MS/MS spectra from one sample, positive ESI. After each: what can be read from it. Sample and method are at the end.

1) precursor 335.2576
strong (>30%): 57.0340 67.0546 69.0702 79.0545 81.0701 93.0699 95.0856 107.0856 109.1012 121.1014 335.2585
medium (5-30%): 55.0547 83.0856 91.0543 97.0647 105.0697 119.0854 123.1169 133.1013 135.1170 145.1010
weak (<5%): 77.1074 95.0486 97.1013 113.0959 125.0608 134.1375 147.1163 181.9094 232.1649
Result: The ion is C21H35O3+. Possibly formed in the source. Eluted at 331 s.
Fragment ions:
55.0547 C4H7+
57.0340 C3H5O+
67.0546 C5H7+
69.0702 C5H9+
79.0545 C6H7+
81.0701 C6H9+
83.0856 C6H11+
91.0543 C7H7+
93.0699 C7H9+
95.0856 C7H11+
97.0647 C6H9O+
97.1013 C7H13+
105.0697 C8H9+
107.0856 C8H11+
109.1012 C8H13+
119.0854 C9H11+
121.1014 C9H13+
123.1169 C9H15+
133.1013 C10H13+
135.1170 C10H15+
145.1010 C11H13+ (loss of C10H22O3)
147.1163 C11H15+ (loss of C10H20O3)
335.2585 precursor

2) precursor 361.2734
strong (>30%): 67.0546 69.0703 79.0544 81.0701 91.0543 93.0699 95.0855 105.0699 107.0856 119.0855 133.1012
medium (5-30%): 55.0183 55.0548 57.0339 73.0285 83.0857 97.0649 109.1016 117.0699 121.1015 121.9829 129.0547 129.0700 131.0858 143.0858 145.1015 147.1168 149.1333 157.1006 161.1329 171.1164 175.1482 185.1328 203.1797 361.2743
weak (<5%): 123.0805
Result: The ion is C23H37O3+. Eluted at 347 s.
Fragment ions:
55.0183 C3H3O+
55.0548 C4H7+
57.0339 C3H5O+
67.0546 C5H7+
69.0703 C5H9+
73.0285 C3H5O2+
79.0544 C6H7+
81.0701 C6H9+
83.0857 C6H11+
91.0543 C7H7+
93.0699 C7H9+
95.0855 C7H11+
97.0649 C6H9O+
105.0699 C8H9+
107.0856 C8H11+
109.1016 C8H13+
117.0699 C9H9+
119.0855 C9H11+
121.1015 C9H13+
123.0805 C8H11O+
129.0547 C6H9O3+
129.0700 C10H9+
131.0858 C10H11+
133.1012 C10H13+
143.0858 C11H11+
145.1015 C11H13+
147.1168 C11H15+
149.1333 C11H17+
157.1006 C12H13+
161.1329 C12H17+
171.1164 C13H15+ (loss of C10H22O3)
175.1482 C13H19+ (loss of C10H18O3)
185.1328 C14H17+ (loss of C9H20O3)
203.1797 C15H23+ (loss of C8H14O3)
361.2743 precursor

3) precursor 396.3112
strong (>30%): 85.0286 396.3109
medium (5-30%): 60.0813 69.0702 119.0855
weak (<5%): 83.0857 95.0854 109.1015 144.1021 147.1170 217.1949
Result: The ion is C23H42NO4+. Likely class: Fatty Acyls. Eluted at 341 s.
Fragment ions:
60.0813 C3H10N+
69.0702 C5H9+
83.0857 C6H11+
85.0286 C4H5O2+
119.0855 C9H11+
147.1170 C11H15+
396.3109 precursor

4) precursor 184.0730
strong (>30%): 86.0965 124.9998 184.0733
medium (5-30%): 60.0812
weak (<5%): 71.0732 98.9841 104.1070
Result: The ion is C5H15NO4P+. Eluted at 350 s.
Fragment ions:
60.0812 C3H10N+ (loss of C2H5O4P)
86.0965 C5H12N+ (loss of H3PO4)
98.9841 H4O4P+ (loss of C5H11N)
124.9998 C2H6O4P+ (loss of C3H9N)
184.0733 precursor

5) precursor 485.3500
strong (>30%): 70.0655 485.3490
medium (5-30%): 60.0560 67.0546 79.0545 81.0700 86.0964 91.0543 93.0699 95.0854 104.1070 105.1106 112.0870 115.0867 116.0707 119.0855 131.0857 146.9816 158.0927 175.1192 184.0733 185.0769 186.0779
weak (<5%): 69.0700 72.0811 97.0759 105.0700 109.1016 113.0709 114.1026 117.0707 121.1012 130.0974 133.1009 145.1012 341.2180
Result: Tentative: FA 22:6 amide of arginine (C28H44N4O3, [M+H]+). Belongs to N-acyl amide. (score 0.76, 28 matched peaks). Eluted at 351 s.
Fragment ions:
67.0546 C5H7+
69.0700 C5H9+
70.0655 C4H8N+
72.0811 C4H10N+
79.0545 C6H7+
81.0700 C6H9+
91.0543 C7H7+
93.0699 C7H9+
95.0854 C7H11+
97.0759 C5H9N2+
105.0700 C8H9+
109.1016 C8H13+
112.0870 C5H10N3+
113.0709 C5H9N2O+
114.1026 C5H12N3+
115.0867 C5H11N2O+
116.0707 C5H10NO2+
117.0707 C9H9+
119.0855 C9H11+
121.1012 C9H13+
130.0974 C5H12N3O+
131.0857 C10H11+
133.1009 C10H13+
145.1012 C11H13+
158.0927 C6H12N3O2+
175.1192 C6H15N4O2+
485.3490 precursor

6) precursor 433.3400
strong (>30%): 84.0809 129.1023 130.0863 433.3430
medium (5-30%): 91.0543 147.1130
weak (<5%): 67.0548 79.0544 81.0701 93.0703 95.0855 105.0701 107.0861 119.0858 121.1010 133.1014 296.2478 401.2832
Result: Lipid FA 20:4 amide of lysine (C26H44N2O3, [M+H]+); chains and positions are not fixed. Eluted at 345 s.
Fragment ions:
84.0809 C5H10N+
91.0543 C7H7+
119.0858 C9H11+
130.0863 C6H12NO2+
133.1014 C10H13+
147.1130 C6H15N2O2+
433.3430 precursor

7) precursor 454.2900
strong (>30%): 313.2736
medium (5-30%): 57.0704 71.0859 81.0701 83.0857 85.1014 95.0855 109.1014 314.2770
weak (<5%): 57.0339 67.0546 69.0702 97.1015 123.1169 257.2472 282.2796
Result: The ion is C21H45NO7P+. Likely class: Glycerophospholipids. Eluted at 360 s.
Fragment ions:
57.0339 C3H5O+
57.0704 C4H9+
69.0702 C5H9+
71.0859 C5H11+
81.0701 C6H9+
83.0857 C6H11+
85.1014 C6H13+
95.0855 C7H11+
97.1015 C7H13+
109.1014 C8H13+
257.2472 C16H33O2+ (loss of C5H12NO5P)
313.2736 C19H37O3+ (loss of C2H8NO4P)

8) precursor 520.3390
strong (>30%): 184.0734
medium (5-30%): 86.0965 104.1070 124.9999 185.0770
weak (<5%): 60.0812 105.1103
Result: Level 3: LPC 18:2 | C26H50NO7P | [M+H]+. Eluted at 344 s.
Fragment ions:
86.0965 C5H12N+
104.1070 C5H14NO+
124.9999 C2H6O4P+
184.0734 C5H15NO4P+

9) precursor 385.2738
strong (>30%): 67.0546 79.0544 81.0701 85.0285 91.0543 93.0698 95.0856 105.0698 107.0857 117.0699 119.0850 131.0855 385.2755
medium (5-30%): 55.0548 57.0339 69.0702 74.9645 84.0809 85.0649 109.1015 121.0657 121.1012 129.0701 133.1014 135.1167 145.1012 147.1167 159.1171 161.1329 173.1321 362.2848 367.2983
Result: Level 4: C25H37O3+. Eluted at 347 s.
Fragment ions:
55.0548 C4H7+
57.0339 C3H5O+
67.0546 C5H7+
69.0702 C5H9+
79.0544 C6H7+
81.0701 C6H9+
85.0285 C4H5O2+
85.0649 C5H9O+
91.0543 C7H7+
93.0698 C7H9+
95.0856 C7H11+
105.0698 C8H9+
107.0857 C8H11+
109.1015 C8H13+
117.0699 C9H9+
119.0850 C9H11+
121.0657 C8H9O+
121.1012 C9H13+
129.0701 C10H9+
131.0855 C10H11+
133.1014 C10H13+
135.1167 C10H15+
145.1012 C11H13+
147.1167 C11H15+
159.1171 C12H15+
161.1329 C12H17+
173.1321 C13H17+
385.2755 precursor

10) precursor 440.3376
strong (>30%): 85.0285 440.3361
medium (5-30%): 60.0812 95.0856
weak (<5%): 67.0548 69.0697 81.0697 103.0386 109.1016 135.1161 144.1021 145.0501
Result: CAR 18:2;O, C25H45NO5, [M+H]+; acylcarnitine by its class-specific fragments. Eluted at 339 s.
Fragment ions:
60.0812 C3H10N+
67.0548 C5H7+
85.0285 C4H5O2+
95.0856 C7H11+
440.3361 precursor

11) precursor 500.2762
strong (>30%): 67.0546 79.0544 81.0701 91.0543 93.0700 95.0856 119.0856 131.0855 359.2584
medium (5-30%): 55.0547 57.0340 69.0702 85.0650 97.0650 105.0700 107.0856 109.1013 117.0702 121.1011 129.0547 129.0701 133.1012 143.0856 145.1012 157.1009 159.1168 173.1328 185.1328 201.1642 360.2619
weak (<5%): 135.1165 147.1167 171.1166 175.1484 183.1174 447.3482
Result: Level 3: LPE 20:5 | C25H42NO7P | [M+H]+. Double-bond position and branching are not determined. Eluted at 333 s.
Fragment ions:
55.0547 C4H7+
57.0340 C3H5O+
67.0546 C5H7+
69.0702 C5H9+
79.0544 C6H7+
81.0701 C6H9+
85.0650 C5H9O+
91.0543 C7H7+
93.0700 C7H9+
95.0856 C7H11+
97.0650 C6H9O+
105.0700 C8H9+
107.0856 C8H11+
109.1013 C8H13+
117.0702 C9H9+
119.0856 C9H11+
121.1011 C9H13+
129.0547 C6H9O3+
129.0701 C10H9+
131.0855 C10H11+
133.1012 C10H13+
143.0856 C11H11+
145.1012 C11H13+
147.1167 C11H15+
157.1009 C12H13+
159.1168 C12H15+
173.1328 C13H17+
183.1174 C14H15+
185.1328 C14H17+
201.1642 C15H21+
359.2584 C23H35O3+ (loss of C2H8NO4P)

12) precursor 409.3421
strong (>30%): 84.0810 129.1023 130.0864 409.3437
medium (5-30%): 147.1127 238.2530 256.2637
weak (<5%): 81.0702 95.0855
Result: C24H45N2O3+; most likely C24H44N2O3 as [M+H]+. No structure assigned. Likely class: Carboxylic acids and derivatives. Eluted at 340 s.
Fragment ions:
81.0702 C6H9+
84.0810 C5H10N+
95.0855 C7H11+
130.0864 C6H12NO2+
147.1127 C6H15N2O2+
238.2530 C16H32N+ (loss of C8H13NO3)
256.2637 C16H34NO+ (loss of C8H11NO2)
409.3437 precursor

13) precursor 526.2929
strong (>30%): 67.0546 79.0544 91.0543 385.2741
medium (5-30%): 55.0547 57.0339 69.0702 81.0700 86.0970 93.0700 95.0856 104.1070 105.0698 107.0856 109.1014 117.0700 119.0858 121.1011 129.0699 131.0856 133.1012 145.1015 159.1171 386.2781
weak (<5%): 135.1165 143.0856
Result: LPE 22:6, C27H44NO7P, [M+H]+; lysophosphatidylethanolamine by its class-specific fragments. The chain is known only by its carbons and double bonds. Eluted at 348 s.
Fragment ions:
55.0547 C4H7+
57.0339 C3H5O+
67.0546 C5H7+
69.0702 C5H9+
79.0544 C6H7+
81.0700 C6H9+
91.0543 C7H7+
93.0700 C7H9+
95.0856 C7H11+
105.0698 C8H9+
107.0856 C8H11+
109.1014 C8H13+
117.0700 C9H9+
119.0858 C9H11+
121.1011 C9H13+
129.0699 C10H9+
131.0856 C10H11+
133.1012 C10H13+
145.1015 C11H13+
159.1171 C12H15+
385.2741 C25H37O3+ (loss of C2H8NO4P)

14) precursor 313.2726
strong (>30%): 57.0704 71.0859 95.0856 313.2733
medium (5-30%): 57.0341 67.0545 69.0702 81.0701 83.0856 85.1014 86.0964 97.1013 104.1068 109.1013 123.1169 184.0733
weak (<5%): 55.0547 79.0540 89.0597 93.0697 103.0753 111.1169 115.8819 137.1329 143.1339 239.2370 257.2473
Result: Precursor ion composition C19H37O3+; no structure assigned. Eluted at 360 s.
Fragment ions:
57.0341 C3H5O+
57.0704 C4H9+
67.0545 C5H7+
69.0702 C5H9+
71.0859 C5H11+
81.0701 C6H9+
83.0856 C6H11+
85.1014 C6H13+
95.0856 C7H11+
97.1013 C7H13+
103.0753 C5H11O2+
109.1013 C8H13+
111.1169 C8H15+
123.1169 C9H15+ (loss of C10H22O3)
239.2370 C16H31O+ (loss of C3H6O2)
257.2473 C16H33O2+ (loss of C3H4O)
313.2733 precursor

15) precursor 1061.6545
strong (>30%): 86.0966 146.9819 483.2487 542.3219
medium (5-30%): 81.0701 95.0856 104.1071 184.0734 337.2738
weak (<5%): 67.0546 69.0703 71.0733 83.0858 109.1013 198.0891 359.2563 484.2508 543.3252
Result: The ion is C52H100N2NaO14P2+. Likely class: Glycerophospholipids. Eluted at 350 s.
Fragment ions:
69.0703 C5H9+
81.0701 C6H9+
86.0966 C5H12N+
95.0856 C7H11+
104.1071 C5H14NO+
146.9819 C2H5NaO4P+
359.2563 C21H36NaO3+

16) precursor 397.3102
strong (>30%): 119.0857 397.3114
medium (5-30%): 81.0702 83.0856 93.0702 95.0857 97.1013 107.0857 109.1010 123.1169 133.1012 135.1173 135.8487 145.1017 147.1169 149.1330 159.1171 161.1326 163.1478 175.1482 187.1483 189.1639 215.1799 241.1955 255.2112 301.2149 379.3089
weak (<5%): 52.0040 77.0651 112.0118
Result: The ion is C27H41O2+. Eluted at 332 s.
Fragment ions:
81.0702 C6H9+
83.0856 C6H11+
93.0702 C7H9+
95.0857 C7H11+
97.1013 C7H13+
107.0857 C8H11+
109.1010 C8H13+
119.0857 C9H11+
123.1169 C9H15+
133.1012 C10H13+
135.1173 C10H15+
145.1017 C11H13+
147.1169 C11H15+
149.1330 C11H17+
159.1171 C12H15+
161.1326 C12H17+
163.1478 C12H19+
175.1482 C13H19+
187.1483 C14H19+
189.1639 C14H21+
215.1799 C16H23+ (loss of C11H18O2)
241.1955 C18H25+ (loss of C9H16O2)
255.2112 C19H27+ (loss of C8H14O2)
397.3114 precursor

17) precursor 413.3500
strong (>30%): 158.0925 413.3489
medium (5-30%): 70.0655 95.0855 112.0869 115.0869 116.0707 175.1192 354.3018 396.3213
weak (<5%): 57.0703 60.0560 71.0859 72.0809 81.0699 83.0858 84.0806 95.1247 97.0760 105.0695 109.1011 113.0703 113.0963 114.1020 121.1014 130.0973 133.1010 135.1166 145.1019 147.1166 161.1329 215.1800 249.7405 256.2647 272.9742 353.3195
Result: C22H44N4O3, seen as [M+H]+. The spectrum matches C16:0 N-Acyl Arginine, C(CCC(NC(=O)CCCCCCCCCCCCCCC)C(=O)O)NC(=N)N (MSI level 2). Chain, branch and double-bond positions are not determined. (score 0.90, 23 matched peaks). Eluted at 359 s.
Fragment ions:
57.0703 C4H9+
70.0655 C4H8N+
71.0859 C5H11+
72.0809 C4H10N+
81.0699 C6H9+
83.0858 C6H11+
95.0855 C7H11+
97.0760 C5H9N2+
109.1011 C8H13+
112.0869 C5H10N3+
113.0703 C5H9N2O+
114.1020 C5H12N3+
115.0869 C5H11N2O+
116.0707 C5H10NO2+
130.0973 C5H12N3O+
133.1010 C10H13+
158.0925 C6H12N3O2+
175.1192 C6H15N4O2+
256.2647 C16H34NO+ (loss of C6H11N3O2)
354.3018 C21H40NO3+ (loss of CH5N3)
396.3213 C22H42N3O3+ (loss of NH3)
413.3489 precursor

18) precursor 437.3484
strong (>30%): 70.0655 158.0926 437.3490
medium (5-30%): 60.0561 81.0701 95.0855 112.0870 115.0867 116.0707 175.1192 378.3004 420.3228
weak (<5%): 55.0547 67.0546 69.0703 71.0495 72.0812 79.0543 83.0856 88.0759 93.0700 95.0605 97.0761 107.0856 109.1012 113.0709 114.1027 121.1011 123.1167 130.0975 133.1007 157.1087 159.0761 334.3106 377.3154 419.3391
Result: C24H45N4O3+; most likely C24H44N4O3 as [M+H]+. No structure assigned. Likely class: Carboxylic acids and derivatives. Eluted at 345 s.
Fragment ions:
67.0546 C5H7+
69.0703 C5H9+
70.0655 C4H8N+
71.0495 C4H7O+
72.0812 C4H10N+
81.0701 C6H9+
95.0855 C7H11+
97.0761 C5H9N2+
109.1012 C8H13+
112.0870 C5H10N3+
113.0709 C5H9N2O+
114.1027 C5H12N3+
115.0867 C5H11N2O+
116.0707 C5H10NO2+
130.0975 C5H12N3O+
157.1087 C6H13N4O+
158.0926 C6H12N3O2+
175.1192 C6H15N4O2+
377.3154 C23H41N2O2+ (loss of CH4N2O)
378.3004 C23H40NO3+ (loss of CH5N3)
420.3228 C24H42N3O3+ (loss of NH3)
437.3490 precursor

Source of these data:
Sample origin: Mus musculus
Mass spectrometer: Q Exactive
Preparation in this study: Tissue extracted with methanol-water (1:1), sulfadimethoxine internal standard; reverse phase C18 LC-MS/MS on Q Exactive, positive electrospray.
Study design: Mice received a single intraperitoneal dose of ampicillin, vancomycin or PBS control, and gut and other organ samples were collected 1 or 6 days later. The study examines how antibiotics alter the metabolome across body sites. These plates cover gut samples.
Sample: material: duodenum; method: reverse phase C18, positive ESI, Q Exactive; extract: methanol-water (1:1)
Study: ABX 3D Mouse Plates 1-16
Keywords: 3DMouse
